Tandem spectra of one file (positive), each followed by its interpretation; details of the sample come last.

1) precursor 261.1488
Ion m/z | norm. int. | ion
81.0706 | 5 | C6H9+
111.0445 | 4 | C6H7O2+
129.0549 | 5 | C6H9O3+
135.0442 | 16 | C8H7O2+
145.1013 | 4 | C11H13+
163.0755 | 6 | C10H11O2+
173.0962 | 4 | C12H13O+
173.1326 | 5 | C13H17+
177.0912 | 5 | C11H13O2+
187.1118 | 4 | C13H15O+
187.1483 | 4 | C14H19+
201.0912 | 5 | C13H13O2+
201.1275 | 5 | C14H17O+
215.1432 | 5 | C15H19O+
219.1381 | 17 | C14H19O2+
233.1536 | 9 | C15H21O2+
243.1381 | 5 | C16H19O2+
261.1480 | 100 | C16H21O3+ (precursor)
-> Ion formula C16H21O3+; adduct and structure open. RT = 11.2 min

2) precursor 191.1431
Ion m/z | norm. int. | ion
81.0705 | 2 | C6H9+
93.0704 | 3 | C7H9+
95.0860 | 3 | C7H11+
107.0859 | 4 | C8H11+
121.1014 | 3 | C9H13+
131.0857 | 7 | C10H11+
133.1013 | 2 | C10H13+
135.0806 | 3 | C9H11O+
135.1169 | 3 | C10H15+
145.1013 | 4 | C11H13+
147.1170 | 4 | C11H15+
149.0962 | 3 | C10H13O+
149.1327 | 2 | C11H17+
163.0754 | 2 | 
163.1118 | 3 | C11H15O+
173.0961 | 2 | 
173.1326 | 20 | C13H17+
191.1432 | 100 | C13H19O+ (precursor)
-> Ion formula C13H19O+; adduct and structure open. RT = 11.2 min

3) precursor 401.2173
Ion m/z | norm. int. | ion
55.0551 | 8 | C4H7+
83.0498 | 6 | C5H7O+
101.0602 | 16 | C5H9O2+
111.0445 | 34 | C6H7O2+
115.0870 | 7 | 
129.0549 | 31 | C6H9O3+
147.0653 | 13 | C6H11O4+
165.0911 | 4 | C10H13O2+
183.1017 | 11 | C10H15O3+
201.1123 | 100 | C10H17O4+
255.1595 | 7 | C14H23O4+
273.1696 | 5 | C14H25O5+
401.2182 | 49 | C20H33O8+ (precursor)
-> Ion formula C20H33O8+; adduct and structure open. Class: Carboxylic acids and derivatives. RT = 11.2 min

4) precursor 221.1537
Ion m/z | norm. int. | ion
81.0705 | 5 | C6H9+
93.0704 | 5 | C7H9+
95.0861 | 7 | C7H11+
97.0653 | 5 | C6H9O+
105.0703 | 4 | C8H9+
109.0652 | 4 | C7H9O+
119.0859 | 6 | C9H11+
123.0807 | 30 | C8H11O+
133.1013 | 5 | C10H13+
137.0963 | 4 | C9H13O+
147.1169 | 4 | C11H15+
161.0962 | 6 | C11H13O+
161.1326 | 6 | C12H17+
175.1482 | 6 | C13H19+
185.1326 | 6 | C14H17+
203.1432 | 8 | C14H19O+
206.1092 | 6 | 
221.1537 | 100 | C14H21O2+ (precursor)
-> Ion formula C14H21O2+; adduct and structure open. RT = 11.2 min

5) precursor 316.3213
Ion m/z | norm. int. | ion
57.0707 | 5 | C4H9+
70.0658 | 1 | 
71.0862 | 5 | C5H11+
74.0607 | 2 | 
85.1018 | 3 | C6H13+
88.0763 | 8 | 
106.0867 | 19 | 
134.0813 | 3 | 
256.2635 | 3 | C16H34NO+
316.3212 | 100 | C19H42NO2+ (precursor)
-> Ion formula C19H42NO2+; adduct and structure open. RT = 11.2 min

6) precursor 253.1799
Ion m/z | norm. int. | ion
57.0343 | 2 | C3H5O+
81.0706 | 2 | C6H9+
95.0861 | 3 | C7H11+
107.0859 | 1 | C8H11+
111.0445 | 2 | C6H7O2+
119.0859 | 1 | C9H11+
133.1013 | 2 | C10H13+
135.1170 | 2 | C10H15+
189.1639 | 3 | C14H21+
193.1017 | 1 | 
197.0964 | 1 | 
197.1329 | 1 | 
211.1121 | 2 | 
211.1481 | 1 | 
225.1279 | 3 | 
225.1850 | 6 | C14H25O2+
235.1483 | 1 | 
253.1801 | 100 | C15H25O3+ (precursor)
-> Ion formula C15H25O3+; adduct and structure open. RT = 11.3 min

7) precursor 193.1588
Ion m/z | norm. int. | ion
81.0705 | 2 | C6H9+
95.0861 | 4 | C7H11+
105.0704 | 2 | C8H9+
109.0652 | 2 | C7H9O+
109.1016 | 3 | C8H13+
119.0859 | 4 | C9H11+
121.1015 | 3 | C9H13+
123.0807 | 8 | C8H11O+
133.0650 | 2 | 
133.1014 | 7 | C10H13+
135.1169 | 4 | C10H15+
137.0963 | 9 | C9H13O+
147.1170 | 4 | C11H15+
151.1120 | 4 | C10H15O+
175.1118 | 2 | 
175.1483 | 13 | C13H19+
178.0777 | 3 | 
193.1590 | 100 | C13H21O+ (precursor)
-> Ion formula C13H21O+; adduct and structure open. RT = 11.3 min

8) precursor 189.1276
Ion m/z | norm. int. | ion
69.0342 | 1 | C4H5O+
105.0703 | 2 | C8H9+
119.0859 | 3 | C9H11+
133.1014 | 4 | C10H13+
143.0857 | 2 | C11H11+
145.1014 | 4 | C11H13+
147.0806 | 3 | C10H11O+
147.1170 | 3 | C11H15+
156.0936 | 6 | C12H12+•
159.1170 | 6 | C12H15+
161.0963 | 3 | C11H13O+
161.1325 | 2 | C12H17+
171.1170 | 32 | C13H15+
174.1041 | 3 | 
189.1277 | 100 | C13H17O+ (precursor)
-> Ion formula C13H17O+; adduct and structure open. RT = 11.4 min

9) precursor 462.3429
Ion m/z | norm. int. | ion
104.1075 | 73 | C5H14NO+
132.1021 | 16 | C6H14NO2+
462.3427 | 100 | C24H48NO7+ (precursor)
-> Ion formula C24H48NO7+; adduct and structure open. RT = 11.4 min

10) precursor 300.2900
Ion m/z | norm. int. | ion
57.0706 | 3 | C4H9+
58.0659 | 5 | C3H8N+
62.0608 | 1 | C2H8NO+
71.0862 | 2 | C5H11+
85.1018 | 1 | C6H13+
104.0711 | 11 | C4H10NO2+
118.1229 | 1 | C6H16NO+
226.2528 | 1 | C15H32N+
244.2635 | 3 | C15H34NO+
268.2635 | 1 | C17H34NO+
300.2899 | 100 | C18H38NO2+ (precursor)
-> Ion formula C18H38NO2+; adduct and structure open. RT = 11.5 min.
Possible structures (probability): laurcetium, CCCCCCCCCCCC[N+](C)(C)CC(=O)OCC as [M]+ 6% | carboxymethyl-dimethyl-tetradecylazanium, CCCCCCCCCCCCCC[N+](C)(C)CC(=O)O as [M+H]+ 4% | none of these 90%

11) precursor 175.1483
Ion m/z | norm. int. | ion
69.0707 | 1 | C5H9+
81.0706 | 3 | C6H9+
91.0548 | 5 | C7H7+
93.0705 | 3 | C7H9+
95.0861 | 3 | C7H11+
105.0704 | 8 | C8H9+
107.0860 | 3 | C8H11+
119.0859 | 19 | C9H11+
129.0701 | 2 | 
131.0858 | 2 | C10H11+
133.0650 | 2 | 
133.1014 | 19 | C10H13+
146.0837 | 1 | 
147.0806 | 6 | 
147.1170 | 14 | C11H15+
157.1013 | 6 | 
160.0887 | 2 | 
175.1483 | 100 | C13H19+ (precursor)
-> Ion formula C13H19+; adduct and structure open. RT = 11.5 min.
Possible structures for C13H20O [M+H-H2O]+ (probability): 2,5,5-trimethyl-1,3,6,7-tetrahydronaphthalen-2-ol, CC1(O)CC=C2C(=CCCC2(C)C)C1 12% | CC1=CC2=CC(O)CC(C)(C)C2CC1 (in silico) 3% | none of these 85%

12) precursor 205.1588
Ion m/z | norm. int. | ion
95.0861 | 2 | C7H11+
107.0860 | 3 | C8H11+
119.0858 | 3 | C9H11+
121.1014 | 6 | C9H13+
123.0807 | 2 | C8H11O+
131.0857 | 5 | C10H11+
133.1013 | 2 | C10H13+
135.0806 | 2 | C9H11O+
135.1170 | 2 | C10H15+
145.1013 | 10 | C11H13+
149.0963 | 3 | C10H13O+
159.1169 | 5 | C12H15+
161.1325 | 2 | C12H17+
163.1117 | 3 | C11H15O+
177.1273 | 2 | C12H17O+
187.1119 | 3 | 
187.1482 | 27 | C14H19+
205.1589 | 100 | C14H21O+ (precursor)
-> Ion formula C14H21O+; adduct and structure open. RT = 11.6 min

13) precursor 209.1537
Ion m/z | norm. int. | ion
83.0498 | 4 | C5H7O+
93.0704 | 3 | C7H9+
95.0861 | 3 | C7H11+
107.0860 | 4 | C8H11+
111.0445 | 10 | C6H7O2+
125.0600 | 8 | C7H9O2+
129.0548 | 7 | 
131.0857 | 2 | C10H11+
135.0807 | 2 | C9H11O+
139.0754 | 6 | C8H11O2+
149.0962 | 3 | C10H13O+
149.1326 | 3 | C11H17+
153.0910 | 5 | C9H13O2+
167.0855 | 3 | 
181.1013 | 6 | 
191.1432 | 6 | C13H19O+
194.1092 | 6 | 
209.1537 | 100 | C13H21O2+ (precursor)
-> Ion formula C13H21O2+; adduct and structure open. RT = 11.6 min

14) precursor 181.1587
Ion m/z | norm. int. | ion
69.0706 | 3 | C5H9+
79.0548 | 2 | C6H7+
81.0705 | 3 | C6H9+
83.0498 | 28 | C5H7O+
93.0704 | 5 | C7H9+
95.0861 | 4 | C7H11+
97.0653 | 20 | C6H9O+
107.0860 | 6 | C8H11+
111.0809 | 3 | C7H11O+
116.9723 | 8 | 
121.0651 | 4 | 
121.1015 | 7 | C9H13+
125.0600 | 3 | 
135.1170 | 2 | C10H15+
139.9880 | 6 | 
163.1482 | 3 | C12H19+
166.0780 | 5 | 
181.1588 | 100 | C12H21O+ (precursor)
-> Ion formula C12H21O+; adduct and structure open. RT = 11.6 min

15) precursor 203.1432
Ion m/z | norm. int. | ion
83.0498 | 3 | C5H7O+
133.1013 | 3 | C10H13+
143.0857 | 3 | C11H11+
147.1169 | 3 | C11H15+
157.1014 | 6 | C12H13+
159.1170 | 3 | C12H15+
161.0962 | 4 | C11H13O+
161.1326 | 3 | C12H17+
170.1091 | 16 | C13H14+•
173.1326 | 2 | C13H17+
175.1119 | 5 | C12H15O+
185.1327 | 54 | C14H17+
203.1433 | 100 | C14H19O+ (precursor)
-> Ion formula C14H19O+; adduct and structure open. RT = 11.6 min

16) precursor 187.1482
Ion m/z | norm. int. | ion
91.0548 | 1 | C7H7+
93.0704 | 1 | C7H9+
95.0861 | 1 | C7H11+
105.0703 | 2 | C8H9+
107.0860 | 1 | C8H11+
117.0702 | 2 | C9H9+
119.0859 | 4 | C9H11+
131.0857 | 10 | C10H11+
133.1013 | 1 | C10H13+
143.0856 | 1 | C11H11+
145.0647 | 1 | 
145.1013 | 21 | C11H13+
159.0806 | 5 | 
159.1169 | 12 | C12H15+
169.1012 | 2 | 
172.0884 | 3 | 
172.1247 | 2 | 
187.1484 | 100 | C14H19+ (precursor)
-> Ion formula C14H19+; adduct and structure open. RT = 11.7 min

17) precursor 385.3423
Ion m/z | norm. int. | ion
268.2636 | 100 | C17H34NO+
-> Ion formula C22H45N2O3+; adduct and structure open. RT = 11.7 min.
Possible structures for C22H45N2O3 [M]+ (probability): CCCCCCCCCCCCCC(=O)NCCC[N+](C)(C)CC(=O)OC 10% | none of these 90%

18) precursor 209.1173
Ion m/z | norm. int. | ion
57.0706 | 4 | C4H9+
83.0497 | 2 | C5H7O+
107.0859 | 2 | C8H11+
109.0288 | 1 | C6H5O2+
111.0444 | 7 | C6H7O2+
121.1014 | 2 | C9H13+
125.0600 | 4 | C7H9O2+
135.1170 | 2 | C10H15+
149.0962 | 3 | C10H13O+
153.0547 | 9 | C8H9O3+
163.1118 | 3 | C11H15O+
163.1481 | 2 | 
181.1016 | 3 | 
181.1223 | 13 | C11H17O2+
191.1067 | 7 | C12H15O2+
193.0861 | 2 | C11H13O3+
194.1092 | 3 | 
209.1173 | 100 | C12H17O3+ (precursor)
-> Ion formula C12H17O3+; adduct and structure open. RT = 11.7 min

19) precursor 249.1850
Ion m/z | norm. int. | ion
95.0861 | 5 | C7H11+
107.0860 | 5 | C8H11+
119.0860 | 5 | C9H11+
121.1015 | 10 | C9H13+
133.1015 | 5 | C10H13+
135.1169 | 5 | C10H15+
147.1170 | 5 | C11H15+
175.1121 | 6 | C12H15O+
189.0910 | 5 | 
189.1275 | 7 | C13H17O+
193.0861 | 5 | 
193.1014 | 5 | 
207.1169 | 8 | 
221.1327 | 8 | 
231.1746 | 5 | C16H23O+
234.1043 | 5 | 
234.1406 | 5 | 
249.1848 | 100 | C16H25O2+ (precursor)
-> Ion formula C16H25O2+; adduct and structure open. RT = 11.7 min

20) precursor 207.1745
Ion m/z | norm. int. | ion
81.0705 | 3 | C6H9+
95.0861 | 5 | C7H11+
107.0860 | 3 | C8H11+
109.1016 | 6 | C8H13+
119.0859 | 5 | C9H11+
121.1015 | 4 | C9H13+
123.0808 | 10 | C8H11O+
133.1014 | 5 | C10H13+
135.1170 | 5 | C10H15+
137.0963 | 10 | C9H13O+
147.0806 | 5 | 
147.1169 | 7 | C11H15+
149.1328 | 3 | C11H17+
151.1120 | 6 | C10H15O+
161.1325 | 5 | C12H17+
189.1639 | 13 | C14H21+
192.0935 | 6 | 
207.1746 | 100 | C14H23O+ (precursor)
-> Ion formula C14H23O+; adduct and structure open. RT = 11.8 min

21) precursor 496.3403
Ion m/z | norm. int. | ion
86.0970 | 9 | C5H12N+
104.1075 | 60 | C5H14NO+
125.0000 | 4 | C2H6O4P+
184.0735 | 100 | C5H15NO4P+
478.3289 | 8 | 
496.3398 | 29 | C24H51NO7P+ (precursor)
-> [M+H]+ of LPC 16:0, C24H50NO7P (rule-based lipid annotation). Branching and the place of the chain on the backbone are not determined. RT = 11.8 min

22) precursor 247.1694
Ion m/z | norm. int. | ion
119.0859 | 4 | C9H11+
121.1015 | 3 | C9H13+
131.0857 | 4 | C10H11+
133.1013 | 3 | C10H13+
135.0806 | 3 | C9H11O+
145.1013 | 8 | C11H13+
149.0963 | 4 | C10H13O+
159.1169 | 6 | C12H15+
163.1118 | 3 | C11H15O+
173.0963 | 3 | C12H13O+
173.1327 | 5 | C13H17+
187.1118 | 5 | C13H15O+
187.1482 | 8 | C14H19+
201.1638 | 7 | C15H21+
211.1482 | 4 | C16H19+
219.1744 | 4 | C15H23O+
229.1589 | 8 | C16H21O+
247.1695 | 100 | C16H23O2+ (precursor)
-> Ion formula C16H23O2+; adduct and structure open. RT = 11.9 min

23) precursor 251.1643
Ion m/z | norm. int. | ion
81.0706 | 6 | C6H9+
95.0861 | 7 | C7H11+
109.1016 | 5 | C8H13+
111.0445 | 9 | C6H7O2+
121.1015 | 4 | C9H13+
125.0600 | 7 | C7H9O2+
129.0549 | 7 | C6H9O3+
139.0755 | 6 | C8H11O2+
153.0912 | 4 | C9H13O2+
195.1018 | 8 | C11H15O3+
205.1588 | 4 | C14H21O+
209.1327 | 5 | 
215.1432 | 4 | C15H19O+
223.1119 | 4 | 
223.1488 | 5 | 
223.1693 | 9 | C14H23O2+
233.1537 | 6 | C15H21O2+
251.1644 | 100 | C15H23O3+ (precursor)
-> Ion formula C15H23O3+; adduct and structure open. RT = 11.9 min

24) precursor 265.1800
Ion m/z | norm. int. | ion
57.0707 | 4 | C4H9+
69.0706 | 1 | C5H9+
95.0861 | 1 | C7H11+
121.1015 | 1 | C9H13+
125.0600 | 3 | C7H9O2+
149.0963 | 1 | C10H13O+
163.1118 | 1 | C11H15O+
191.1064 | 1 | C12H15O2+
205.1588 | 1 | C14H21O+
209.1173 | 4 | C12H17O3+
219.1158 | 1 | 
223.1118 | 1 | 
223.1484 | 1 | 
237.1273 | 1 | 
247.1485 | 1 | 
247.1694 | 1 | C16H23O2+
250.1567 | 1 | C15H22O3+•
265.1801 | 100 | C16H25O3+ (precursor)
-> Ion formula C16H25O3+; adduct and structure open. RT = 12.0 min

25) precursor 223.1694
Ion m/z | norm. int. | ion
83.0498 | 4 | C5H7O+
93.0704 | 3 | C7H9+
95.0861 | 4 | C7H11+
111.0445 | 12 | C6H7O2+
121.1015 | 4 | C9H13+
125.0600 | 11 | C7H9O2+
129.0548 | 8 | 
139.0754 | 8 | C8H11O2+
153.0911 | 7 | C9H13O2+
163.1118 | 3 | C11H15O+
163.1480 | 3 | C12H19+
167.0857 | 3 | 
167.1068 | 5 | C10H15O2+
181.1012 | 6 | 
195.1169 | 8 | 
205.1586 | 6 | C14H21O+
208.1247 | 5 | 
223.1693 | 100 | C14H23O2+ (precursor)
-> Ion formula C14H23O2+; adduct and structure open. RT = 12.0 min

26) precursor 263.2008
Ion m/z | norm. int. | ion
81.0705 | 6 | C6H9+
93.0704 | 6 | C7H9+
95.0861 | 6 | C7H11+
107.0860 | 6 | C8H11+
119.0858 | 5 | C9H11+
121.1015 | 18 | C9H13+
133.1014 | 6 | C10H13+
135.1170 | 10 | C10H15+
147.1170 | 6 | C11H15+
149.1328 | 5 | C11H17+
207.1171 | 4 | 
221.1328 | 6 | 
235.1118 | 4 | 
235.1482 | 5 | 
245.1328 | 4 | 
245.1901 | 5 | C17H25O+
248.1196 | 6 | 
263.2010 | 100 | C17H27O2+ (precursor)
-> Ion formula C17H27O2+; adduct and structure open. RT = 12.1 min

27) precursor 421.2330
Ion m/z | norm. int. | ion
146.9819 | 25 | C2H5NaO4P+
203.0446 | 5 | C6H13NaO4P+
221.0551 | 10 | C6H15NaO5P+
321.1440 | 28 | C12H27NaO6P+
421.2326 | 100 | C18H39NaO7P+ (precursor)
-> C18H39NaO7P+; most likely C18H39O7P as [M+Na]+. No structure assigned. Class: Organic phosphoric acids and derivatives. RT = 12.1 min.
Possible structures for C18H39O7P [M+Na]+ (probability): Tri(butoxyethyl)phosphate, CCCCOCCOP(=O)(OCCOCCCC)OCCOCCCC 17% | none of these 83%

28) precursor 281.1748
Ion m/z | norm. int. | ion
57.0706 | 9 | C4H9+
81.0706 | 8 | C6H9+
85.0655 | 9 | C5H9O+
95.0861 | 12 | C7H11+
107.0861 | 11 | C8H11+
121.1017 | 7 | C9H13+
123.0808 | 9 | C8H11O+
133.1015 | 8 | C10H13+
165.0913 | 11 | C10H13O2+
207.1381 | 32 | C13H19O2+
221.1326 | 12 | 
235.1483 | 10 | 
239.1429 | 8 | 
249.1487 | 100 | C15H21O3+
253.1589 | 9 | 
263.1437 | 9 | 
263.2005 | 67 | 
281.1743 | 42 | C16H25O4+ (precursor)
-> Ion formula C16H25O4+; adduct and structure open. RT = 12.1 min

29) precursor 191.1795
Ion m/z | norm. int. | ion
81.0706 | 7 | C6H9+
83.0862 | 4 | C6H11+
93.0705 | 12 | C7H9+
95.0861 | 9 | C7H11+
107.0860 | 17 | C8H11+
109.1016 | 10 | C8H13+
121.1015 | 29 | C9H13+
131.0857 | 7 | 
135.0806 | 6 | 
135.1170 | 36 | C10H15+
145.1013 | 8 | 
149.0964 | 6 | 
149.1326 | 16 | C11H17+
163.0755 | 7 | 
163.1119 | 6 | 
173.0963 | 5 | 
173.1326 | 5 | 
191.1796 | 100 | C14H23+ (precursor)
-> Ion formula C14H23+; adduct and structure open. RT = 12.2 min

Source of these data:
Listed for the study as a whole: Synechococcus, environmental samples
Acquired on: Orbitrap QExactive HF
Study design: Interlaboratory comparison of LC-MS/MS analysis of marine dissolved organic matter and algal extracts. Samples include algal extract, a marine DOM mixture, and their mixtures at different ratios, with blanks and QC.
Preparation in this study: Solid-phase extracted DOM and algal extracts, reversed-phase LC, Orbitrap Q Exactive HF, positive mode MS2.
Sample metadata: material: marine DOM
Study: DOM Interlab-LCMS 2021 - lab15
Tags: DOM, Interlab Study
MassIVE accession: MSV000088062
